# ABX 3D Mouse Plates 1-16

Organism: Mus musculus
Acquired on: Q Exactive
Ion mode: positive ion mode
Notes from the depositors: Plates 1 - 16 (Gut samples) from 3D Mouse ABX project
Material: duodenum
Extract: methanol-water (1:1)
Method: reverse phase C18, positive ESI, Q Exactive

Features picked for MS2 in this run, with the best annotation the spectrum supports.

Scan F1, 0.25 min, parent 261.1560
70.0656[11] (C4H8N+ (C6H13N3O4 lost))
84.0811[100] (C5H10N+ (C5H11N3O4 lost))
86.0967[54] (C5H12N+ (C5H9N3O4 lost))
104.1072[12] (C5H14NO+ (C5H7N3O3 lost))
129.1025[76]
130.0502[7] (C5H8NO3+ (C5H13N3O lost))
130.0865[48] (C6H12NO2+ (C4H9N3O2 lost))
147.0767[10] (C5H11N2O3+ (C5H10N2O lost))
147.1131[61] (C6H15N2O2+ (C4H6N2O2 lost))
261.1558[15] (precursor)
Call: Likely formula C10H20N4O4 ([M+H]+, ion C10H21N4O4+). Likely class: Carboxylic acids and derivatives. Estimated probability 1.00.
Structure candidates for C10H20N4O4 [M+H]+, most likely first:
  Asparaginyl-Lysine, NCCCCC(NC(=O)C(N)CC(N)=O)C(=O)O, p=26%
  glycylglycyllysine, NCCCCC(NC(=O)CNC(=O)CN)C(=O)O, p=4%
  none of these, p=70%

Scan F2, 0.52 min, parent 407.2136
70.0656[27] (C4H8N+)
84.0811[26] (C5H10N+)
86.0967[77] (C5H12N+)
120.0659[25] (C4H10NO3+)
120.0809[29] (C8H10N+)
147.1131[30] (C6H15N2O2+)
173.1288[100] (C8H17N2O2+)
189.0873[43] (C7H13N2O4+)
201.1238[26] (C9H17N2O3+)
207.0980[33] (C7H15N2O5+)
Call: Likely formula C16H30N4O8 ([M+H]+, ion C16H31N4O8+). Likely class: Polypeptides. Estimated probability 0.94.
Structure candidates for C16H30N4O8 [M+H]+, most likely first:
  CC(C)CC(NC(=O)C(N)CO)C(=O)NC(CO)C(=O)NC(C(=O)O)C(C)O (in silico), p=12%
  none of these, p=88%

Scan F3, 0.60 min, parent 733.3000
84.0446[43] (C4H6NO+)
86.0967[99] (C5H12N+)
87.0557[53] (C3H7N2O+)
88.0395[31] (C3H6NO2+)
102.0551[78] (C4H8NO2+)
133.0613[69] (C4H9N2O3+)
202.0823[33] (C7H12N3O4+)
230.0777[100] (C8H12N3O5+)
259.0933[28]
359.1215[39]
Call: Likely formula C28H44N8O15 ([M+H]+, ion C28H45N8O15+). Likely class: Polypeptides. Estimated probability 0.93.

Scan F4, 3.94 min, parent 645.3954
70.0656[100] (C4H8N+)
72.0812[38] (C4H10N+)
84.0446[19] (C4H6NO+)
84.0811[26] (C5H10N+)
86.0967[74] (C5H12N+)
120.0810[61] (C8H10N+)
129.1025[19]
169.1337[48] (C9H17N2O+)
197.1286[34] (C10H17N2O2+)
328.2235[32] (C16H30N3O4+)
Call: Ion formula C33H53N6O7+; adduct and structure open. Estimated probability 1.00.

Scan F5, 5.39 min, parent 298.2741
69.0704[7] (C5H9+)
71.0860[12] (C5H11+)
81.0702[11] (C6H9+)
83.0859[5] (C6H11+)
84.9599[5]
95.0857[9] (C7H11+)
262.2537[9] (C18H32N+ (2 H2O lost))
280.2636[100] (C18H34NO+ (H2O lost))
281.2678[6]
293.1460[5]
Call: Ion formula C18H36NO2+; adduct and structure open. Estimated probability 0.99.
Structure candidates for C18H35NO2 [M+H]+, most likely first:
  18-aminooctadec-9-enoic acid, NCCCCCCCCC=CCCCCCCCC(=O)O, p=9%
  16-aminooctadec-16-enoic acid, CC=C(N)CCCCCCCCCCCCCCC(=O)O, p=6%
  CC(=O)C(C)CCCCCCCCC1CCC(O)C(C)N1, p=4%
  Lepadin D, CCCC(O)CCCCC1CCCC2NC(C)C(O)CC12, p=3%
  none of these, p=78%

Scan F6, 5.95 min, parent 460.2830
81.0703[16] (C6H9+)
95.0859[38] (C7H11+)
98.9842[11] (H4O4P+)
109.1015[24] (C8H13+)
155.0105[100] (C3H8O5P+)
245.2274[25] (C18H29+)
263.2374[53] (C18H31O+ (C5H12NO5P lost))
306.2795[56] (C20H36NO+ (C3H7O5P lost))
447.3497[11]
460.2829[29] (precursor)
Call: Ion formula C23H43NO6P+; adduct and structure open. Another ion of the same compound would help confirm this. Estimated probability 0.92.

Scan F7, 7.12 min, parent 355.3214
57.0704[34] (C4H9+)
71.0859[37] (C5H11+)
81.0703[6] (C6H9+)
85.1014[10] (C6H13+)
95.0859[22] (C7H11+)
97.1014[8] (C7H13+)
258.0056[5]
308.3557[6]
339.8029[6]
355.3214[100] (precursor)
Call: Ion formula C22H43O3+; adduct and structure open. Likely class: Glycerolipids. Estimated probability 1.00.

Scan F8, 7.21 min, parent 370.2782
67.0546[21] (C5H7+)
69.0704[22] (C5H9+)
76.0218[20] (C2H6NS+)
81.0703[35] (C6H9+)
87.0266[26] (C4H7S+)
95.0857[51] (C7H11+)
109.1013[27] (C8H13+)
266.2844[33] (C18H36N+ (C3H4O2S lost))
324.2730[18] (C20H38NS+ (CH2O2 lost))
370.2781[100] (precursor)
Call: Ion formula probably C21H40NO2S+. Estimated probability 0.66.
Structure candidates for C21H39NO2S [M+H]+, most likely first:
  CCCCCCCCC=CCCCCCCCC1NC(C(=O)O)CS1 (in silico), p=16%
  none of these, p=84%

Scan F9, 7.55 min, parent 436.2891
56.0500[11] (C3H6N+)
104.0532[32] (C4H10NS+)
113.0000[15]
133.0323[32] (C5H9O2S+)
150.0588[100] (C5H12NO2S+)
169.0265[10]
203.1800[14] (C15H23+)
269.2271[23] (C20H29+ (C5H13NO3S lost))
287.2373[25] (C20H31O+ (C5H11NO2S lost))
342.2803[11]
Call: Tentative: FA 20:4 amide of methionine (C25H41NO3S, [M+H]+).

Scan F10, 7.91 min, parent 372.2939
69.0702[16] (C5H9+)
81.0701[29] (C6H9+)
83.0858[22] (C6H11+)
87.0266[24] (C4H7S+)
95.0857[27] (C7H11+)
97.1012[10] (C7H13+)
101.0424[9] (C5H9S+)
268.3009[36] (C18H38N+ (C3H4O2S lost))
326.2874[16] (C20H40NS+ (CH2O2 lost))
372.2942[100] (precursor)
Call: Likely formula C21H41NO2S ([M+H]+, ion C21H42NO2S+). Likely class: Carboxylic acids and derivatives. Estimated probability 0.89.
Structure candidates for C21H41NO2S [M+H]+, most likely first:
  CCCCCCCCCCCCCCCCCC1NC(C(=O)O)CS1 (in silico), p=20%
  none of these, p=80%
